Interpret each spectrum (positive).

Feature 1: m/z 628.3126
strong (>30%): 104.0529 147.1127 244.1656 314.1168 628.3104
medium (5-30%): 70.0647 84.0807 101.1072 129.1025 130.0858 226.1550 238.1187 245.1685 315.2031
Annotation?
Composition C27H46N7O8S+; not identified further. Likely class: Polypeptides. Retention 1.2 min.
Assigned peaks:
628.3104 = C27H46N7O8S+ (precursor)
315.2031 = C14H27N4O4+
244.1656 = C11H22N3O3+
238.1187 = C11H16N3O3+
226.1550 = C11H20N3O2+
147.1127 = C6H15N2O2+
130.0858 = C6H12NO2+
129.1025 = C6H13N2O+
104.0529 = C4H10NS+
101.1072 = C5H13N2+
84.0807 = C5H10N+
70.0647 = C4H8N+

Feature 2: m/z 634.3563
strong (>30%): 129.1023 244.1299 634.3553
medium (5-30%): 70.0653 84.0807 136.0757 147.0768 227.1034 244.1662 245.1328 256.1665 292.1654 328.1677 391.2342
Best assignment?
Ion C30H48N7O8+, likely [M+H]+ of C30H47N7O8; structure open. Likely class: Carboxylic acids and derivatives. Retention 1.2 min.
Structure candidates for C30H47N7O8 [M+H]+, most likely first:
0.21 CC(C)C(NC(=O)C(CCCCN)NC(=O)C(N)Cc1ccc(O)cc1)C(=O)N1CCCC1C(=O)NC(CCC(N)=O)C(=O)O (in silico)
0.04 CC(C)C(NC(=O)C(Cc1ccc(O)cc1)NC(=O)C(N)CCCCN)C(=O)N1CCCC1C(=O)NC(CCC(N)=O)C(=O)O (in silico)
0.75 other
Assigned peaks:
634.3553 = C30H48N7O8+ (precursor)
292.1654 = C15H22N3O3+
256.1665 = C12H22N3O3+
244.1662 = C11H22N3O3+
147.0768 = C5H11N2O3+
136.0757 = C8H10NO+
129.1023 = C6H13N2O+
84.0807 = C5H10N+
70.0653 = C4H8N+

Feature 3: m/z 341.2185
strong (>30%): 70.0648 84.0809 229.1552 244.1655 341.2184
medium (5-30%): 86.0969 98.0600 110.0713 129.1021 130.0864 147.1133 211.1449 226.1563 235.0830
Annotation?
Level 3: C16H28N4O4 | [M+H]+ | prolylprolyllysine or isomer | NCCCCC(NC(=O)C1CCCN1C(=O)C1CCCN1)C(=O)O. (Polypeptides). Retention 1.2 min.
Assigned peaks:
341.2184 = C16H29N4O4+ (precursor)
244.1655 = C11H22N3O3+ (C5H7NO lost)
147.1133 = C6H15N2O2+ (C10H14N2O2 lost)
130.0864 = C6H12NO2+
129.1021 = C6H13N2O+
110.0713 = C5H8N3+
98.0600 = C5H8NO+
84.0809 = C5H10N+
70.0648 = C4H8N+

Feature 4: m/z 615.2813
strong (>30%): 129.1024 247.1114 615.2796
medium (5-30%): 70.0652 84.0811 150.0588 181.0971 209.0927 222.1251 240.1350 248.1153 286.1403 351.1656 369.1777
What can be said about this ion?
Ion C26H43N6O9S+, likely [M+H]+ of C26H42N6O9S; structure open. Likely class: Polypeptides. Retention 1.3 min.
Structure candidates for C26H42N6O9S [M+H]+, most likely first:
0.21 CSCCC(NC(=O)C1CCCN1C(=O)C(CCC(=O)O)NC(=O)C(CCCCN)NC(=O)C1CCC(=O)N1)C(=O)O (in silico)
0.79 other
Assigned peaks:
615.2796 = C26H43N6O9S+ (precursor)
369.1777 = C16H25N4O6+
286.1403 = C12H20N3O5+
240.1350 = C11H18N3O3+
209.0927 = C10H13N2O3+
181.0971 = C9H13N2O2+
150.0588 = C5H12NO2S+
129.1024 = C6H13N2O+
84.0811 = C5H10N+
70.0652 = C4H8N+

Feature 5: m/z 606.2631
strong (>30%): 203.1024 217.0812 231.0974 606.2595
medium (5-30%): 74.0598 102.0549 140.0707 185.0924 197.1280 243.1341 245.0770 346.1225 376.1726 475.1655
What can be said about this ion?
Ion C24H40N5O13+, likely [M+H]+ of C24H39N5O13; structure open. Likely class: Carboxylic acids and derivatives. Retention 1.8 min.
Assigned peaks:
606.2595 = C24H40N5O13+ (precursor)
475.1655 = C18H27N4O11+ (C6H13NO2 lost)
376.1726 = C15H26N3O8+
245.0770 = C9H13N2O6+
243.1341 = C11H19N2O4+
231.0974 = C9H15N2O5+
217.0812 = C8H13N2O5+
203.1024 = C8H15N2O4+
197.1280 = C10H17N2O2+
185.0924 = C8H13N2O3+
140.0707 = C7H10NO2+
102.0549 = C4H8NO2+
74.0598 = C3H8NO+

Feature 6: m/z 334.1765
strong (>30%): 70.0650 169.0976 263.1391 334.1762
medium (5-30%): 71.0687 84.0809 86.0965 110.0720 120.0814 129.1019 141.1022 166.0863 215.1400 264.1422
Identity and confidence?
Ion C17H24N3O4+, likely [M+H]+ of C17H23N3O4; structure open. Likely class: Polypeptides. Retention 2.3 min.
Structure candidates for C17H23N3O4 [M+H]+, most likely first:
0.59 Ala-Pro-Phe, CC(N)C(=O)N1CCCC1C(=O)NC(Cc1ccccc1)C(=O)O
0.41 other
Assigned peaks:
334.1762 = C17H24N3O4+ (precursor)
263.1391 = C14H19N2O3+ (C3H5NO lost)
215.1400 = C10H19N2O3+ (C7H5NO lost)
169.0976 = C8H13N2O2+ (C9H11NO2 lost)
166.0863 = C9H12NO2+ (C8H12N2O2 lost)
141.1022 = C7H13N2O+ (C10H11NO3 lost)
129.1019 = C6H13N2O+
110.0720 = C5H8N3+
86.0965 = C5H12N+
84.0809 = C5H10N+
70.0650 = C4H8N+

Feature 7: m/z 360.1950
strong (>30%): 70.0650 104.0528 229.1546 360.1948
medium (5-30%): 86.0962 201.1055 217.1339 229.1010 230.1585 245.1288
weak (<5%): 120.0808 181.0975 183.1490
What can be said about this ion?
Ion C16H30N3O4S+, likely [M+H]+ of C16H29N3O4S; structure open. Retention 2.8 min.
Structure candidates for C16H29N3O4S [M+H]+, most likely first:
0.19 Met-Pro-Ile, CCC(C)C(NC(=O)C1CCCN1C(=O)C(N)CCSC)C(=O)O
0.08 Met-Pro-Leu, CSCCC(N)C(=O)N1CCCC1C(=O)NC(CC(C)C)C(=O)O
0.07 Met-Ile-Pro, CCC(C)C(NC(=O)C(N)CCSC)C(=O)N1CCCC1C(=O)O
0.03 Met-Leu-Pro, CSCCC(N)C(=O)NC(CC(C)C)C(=O)N1CCCC1C(=O)O
0.63 other
Assigned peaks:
360.1948 = C16H30N3O4S+ (precursor)
245.1288 = C14H17N2O2+ (C2H13NO2S lost)
229.1546 = C11H21N2O3+ (C5H9NOS lost)
229.1010 = C10H17N2O2S+ (C6H13NO2 lost)
217.1339 = C13H17N2O+ (C3H13NO3S lost)
201.1055 = C9H17N2OS+ (C7H13NO3 lost)
181.0975 = C9H13N2O2+ (C7H17NO2S lost)
104.0528 = C4H10NS+
86.0962 = C5H12N+
70.0650 = C4H8N+

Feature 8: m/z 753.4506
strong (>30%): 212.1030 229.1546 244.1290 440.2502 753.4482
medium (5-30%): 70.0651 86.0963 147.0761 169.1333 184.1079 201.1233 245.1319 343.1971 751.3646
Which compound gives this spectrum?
Ion C35H61N8O10+, likely [M+H]+ of C35H60N8O10; structure open. Likely class: Polypeptides. Retention 4.2 min.
Assigned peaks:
753.4482 = C35H61N8O10+ (precursor)
244.1290 = C10H18N3O4+
229.1546 = C11H21N2O3+
212.1030 = C9H14N3O3+
201.1233 = C9H17N2O3+
184.1079 = C8H14N3O2+
169.1333 = C9H17N2O+
147.0761 = C5H11N2O3+
86.0963 = C5H12N+
70.0651 = C4H8N+

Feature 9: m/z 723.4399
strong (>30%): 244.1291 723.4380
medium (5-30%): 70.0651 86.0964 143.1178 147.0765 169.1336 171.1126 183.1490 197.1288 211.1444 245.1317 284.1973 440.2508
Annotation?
Ion C34H59N8O9+, likely [M+H]+ of C34H58N8O9; structure open. Retention 4.2 min.
Assigned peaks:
723.4380 = C34H59N8O9+ (precursor)
440.2508 = C20H34N5O6+
284.1973 = C14H26N3O3+
244.1291 = C10H18N3O4+
211.1444 = C11H19N2O2+
197.1288 = C10H17N2O2+
171.1126 = C8H15N2O2+
169.1336 = C9H17N2O+
147.0765 = C5H11N2O3+
143.1178 = C7H15N2O+
86.0964 = C5H12N+
70.0651 = C4H8N+

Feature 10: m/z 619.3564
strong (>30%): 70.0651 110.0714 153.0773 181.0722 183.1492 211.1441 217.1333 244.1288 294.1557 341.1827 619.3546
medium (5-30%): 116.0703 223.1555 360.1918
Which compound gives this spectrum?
Ion C29H47N8O7+, likely [M+H]+ of C29H46N8O7; structure open. Likely class: Polypeptides. Retention 4.8 min.
Assigned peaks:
619.3546 = C29H47N8O7+ (precursor)
360.1918 = C19H26N3O4+
244.1288 = C10H18N3O4+
223.1555 = C11H19N4O+
217.1333 = C13H17N2O+
211.1441 = C11H19N2O2+
181.0722 = C7H9N4O2+
153.0773 = C6H9N4O+
116.0703 = C5H10NO2+
110.0714 = C5H8N3+
70.0651 = C4H8N+

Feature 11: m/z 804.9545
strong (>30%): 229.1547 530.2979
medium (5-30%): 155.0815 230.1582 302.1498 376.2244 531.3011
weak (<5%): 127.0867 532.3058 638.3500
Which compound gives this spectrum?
No confident match or formula. Retention 4.9 min.

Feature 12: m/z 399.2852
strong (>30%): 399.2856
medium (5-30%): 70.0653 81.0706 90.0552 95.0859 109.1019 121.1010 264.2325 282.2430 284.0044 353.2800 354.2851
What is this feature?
Ion C21H39N2O5+, likely [M+H]+ of C21H38N2O5; structure open. Likely class: Carboxylic acids and derivatives. Retention 6.8 min.
Assigned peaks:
399.2856 = C21H39N2O5+ (precursor)
353.2800 = C20H37N2O3+ (CH2O2 lost)
282.2430 = C17H32NO2+ (C4H7NO3 lost)
264.2325 = C17H30NO+ (C4H9NO4 lost)
121.1010 = C9H13+
109.1019 = C8H13+
95.0859 = C7H11+
90.0552 = C3H8NO2+
81.0706 = C6H9+
70.0653 = C4H8N+

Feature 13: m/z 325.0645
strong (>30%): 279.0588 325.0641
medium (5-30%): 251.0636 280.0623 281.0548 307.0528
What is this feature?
Ion C17H13N2O3S+, likely [M+H]+ of C17H12N2O3S; structure open. Retention 7.0 min.
Assigned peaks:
325.0641 = C17H13N2O3S+ (precursor)
307.0528 = C17H11N2O2S+ (H2O lost)
279.0588 = C16H11N2OS+ (CH2O2 lost)
251.0636 = C15H11N2S+ (C2H2O3 lost)

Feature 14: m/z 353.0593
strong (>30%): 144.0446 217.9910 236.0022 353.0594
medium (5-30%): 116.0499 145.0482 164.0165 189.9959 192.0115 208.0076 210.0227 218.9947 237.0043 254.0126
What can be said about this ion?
Ion C18H13N2O4S+, likely [M+H]+ of C18H12N2O4S; structure open. Likely class: Indoles and derivatives. Retention 7.6 min.
Assigned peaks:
353.0594 = C18H13N2O4S+ (precursor)
236.0022 = C10H6NO4S+ (C8H7N lost)
210.0227 = C9H8NO3S+ (C9H5NO lost)
192.0115 = C9H6NO2S+ (C9H7NO2 lost)
164.0165 = C8H6NOS+ (C10H7NO3 lost)
144.0446 = C9H6NO+
116.0499 = C8H6N+

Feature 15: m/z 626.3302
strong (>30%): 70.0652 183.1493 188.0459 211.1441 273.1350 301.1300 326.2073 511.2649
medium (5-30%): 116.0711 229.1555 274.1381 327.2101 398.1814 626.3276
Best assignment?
Ion C31H44N7O7+, likely [M+H]+ of C31H43N7O7; structure open. Likely class: Carboxylic acids and derivatives. Retention 7.8 min.
Assigned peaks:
626.3276 = C31H44N7O7+ (precursor)
511.2649 = C26H35N6O5+ (C5H9NO2 lost)
398.1814 = C20H24N5O4+
301.1300 = C15H17N4O3+
273.1350 = C14H17N4O2+
229.1555 = C11H21N2O3+
211.1441 = C11H19N2O2+
188.0459 = C9H6N3O2+
116.0711 = C5H10NO2+
70.0652 = C4H8N+

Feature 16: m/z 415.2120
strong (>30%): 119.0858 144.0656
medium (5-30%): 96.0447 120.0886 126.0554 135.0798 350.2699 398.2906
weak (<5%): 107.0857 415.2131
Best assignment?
Composition C24H31O6+; not identified further. Retention 9.2 min.
Structure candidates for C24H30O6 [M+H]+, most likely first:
0.12 Austinoneol, C=C1C2(C)CC3=C(C)C4(C=CC(=O)OC4(C)C)CCC3(C)C1(C(=O)OC)C(=O)C2O
0.04 Dimethyldibenzylidene sorbitol, Cc1ccc(C2OC3COC(c4ccc(C)c(C)c4)OC3C(C(O)CO)O2)cc1C
0.84 other
Assigned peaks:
415.2131 = C24H31O6+ (precursor)
135.0798 = C9H11O+
119.0858 = C9H11+
107.0857 = C8H11+

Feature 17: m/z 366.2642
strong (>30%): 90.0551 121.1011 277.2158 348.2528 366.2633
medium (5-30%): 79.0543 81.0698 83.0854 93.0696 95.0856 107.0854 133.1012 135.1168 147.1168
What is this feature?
Composition C21H36NO4+; not identified further. Retention 9.8 min.
Assigned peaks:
366.2633 = C21H36NO4+ (precursor)
348.2528 = C21H34NO3+ (H2O lost)
277.2158 = C18H29O2+ (C3H7NO2 lost)
147.1168 = C11H15+
135.1168 = C10H15+
133.1012 = C10H13+
121.1011 = C9H13+
107.0854 = C8H11+
95.0856 = C7H11+
93.0696 = C7H9+
90.0551 = C3H8NO2+
83.0854 = C6H11+
81.0698 = C6H9+
79.0543 = C6H7+

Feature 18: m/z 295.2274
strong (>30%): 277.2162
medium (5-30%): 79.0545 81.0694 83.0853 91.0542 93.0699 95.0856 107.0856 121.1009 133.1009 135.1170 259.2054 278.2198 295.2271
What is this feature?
Composition C18H31O3+; not identified further. Retention 11.2 min.
Assigned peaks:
295.2271 = C18H31O3+ (precursor)
277.2162 = C18H29O2+ (H2O lost)
259.2054 = C18H27O+ (2 H2O lost)
135.1170 = C10H15+ (C8H16O3 lost)
133.1009 = C10H13+ (C8H18O3 lost)
121.1009 = C9H13+ (C9H18O3 lost)
107.0856 = C8H11+ (C10H20O3 lost)
95.0856 = C7H11+
93.0699 = C7H9+
91.0542 = C7H7+
83.0853 = C6H11+
81.0694 = C6H9+
79.0545 = C6H7+

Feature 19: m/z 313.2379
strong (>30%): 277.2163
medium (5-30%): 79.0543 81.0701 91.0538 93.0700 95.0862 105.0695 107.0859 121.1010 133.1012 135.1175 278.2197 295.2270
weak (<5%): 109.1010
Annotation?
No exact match. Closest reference: FA 18:2;O3 ([M+H-H2O]+ 311.2217), shifted by +2.0157 (+H2). That gives C18H33O4+. The scaffold is a hypothesis. Retention 11.2 min.
Assigned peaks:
295.2270 = C18H31O3+ (H2O lost)
277.2163 = C18H29O2+ (2 H2O lost)
135.1175 = C10H15+ (C8H18O4 lost)
133.1012 = C10H13+ (C8H20O4 lost)
121.1010 = C9H13+ (C9H20O4 lost)
109.1010 = C8H13+
107.0859 = C8H11+
105.0695 = C8H9+
95.0862 = C7H11+
93.0700 = C7H9+
91.0538 = C7H7+
81.0701 = C6H9+
79.0543 = C6H7+

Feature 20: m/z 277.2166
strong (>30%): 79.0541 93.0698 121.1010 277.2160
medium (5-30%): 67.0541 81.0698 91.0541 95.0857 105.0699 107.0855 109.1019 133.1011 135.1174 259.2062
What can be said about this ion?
Composition C18H29O2+; not identified further. Likely class: Fatty Acyls. Retention 11.2 min.
Assigned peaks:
277.2160 = C18H29O2+ (precursor)
259.2062 = C18H27O+ (H2O lost)
135.1174 = C10H15+ (C8H14O2 lost)
133.1011 = C10H13+ (C8H16O2 lost)
121.1010 = C9H13+ (C9H16O2 lost)
109.1019 = C8H13+ (C10H16O2 lost)
107.0855 = C8H11+ (C10H18O2 lost)
105.0699 = C8H9+ (C10H20O2 lost)
95.0857 = C7H11+ (C11H18O2 lost)
93.0698 = C7H9+ (C11H20O2 lost)
91.0541 = C7H7+ (C11H22O2 lost)
81.0698 = C6H9+ (C12H20O2 lost)
79.0541 = C6H7+ (C12H22O2 lost)
67.0541 = C5H7+

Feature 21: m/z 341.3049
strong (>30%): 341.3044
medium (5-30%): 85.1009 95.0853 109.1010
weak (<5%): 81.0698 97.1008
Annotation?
Composition C21H41O3+; not identified further. Retention 15.9 min.
Assigned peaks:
341.3044 = C21H41O3+ (precursor)
109.1010 = C8H13+
97.1008 = C7H13+
95.0853 = C7H11+
85.1009 = C6H13+
81.0698 = C6H9+

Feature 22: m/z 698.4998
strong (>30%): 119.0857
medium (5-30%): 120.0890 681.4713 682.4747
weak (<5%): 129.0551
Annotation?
Best ion formula, uncertain: C42H68NO7+. Retention 19.9 min.
Assigned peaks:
681.4713 = C42H65O7+ (NH3 lost)
129.0551 = C6H9O3+
119.0857 = C9H11+

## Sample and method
Sample origin: Burkholderia
Acquired on: impact
Extract: solid-phase extraction
Strain: Burkholderia cenocepacia J2315
Medium: LB
Time: 48 h
Data set: Burkholderia trimethoprim LB
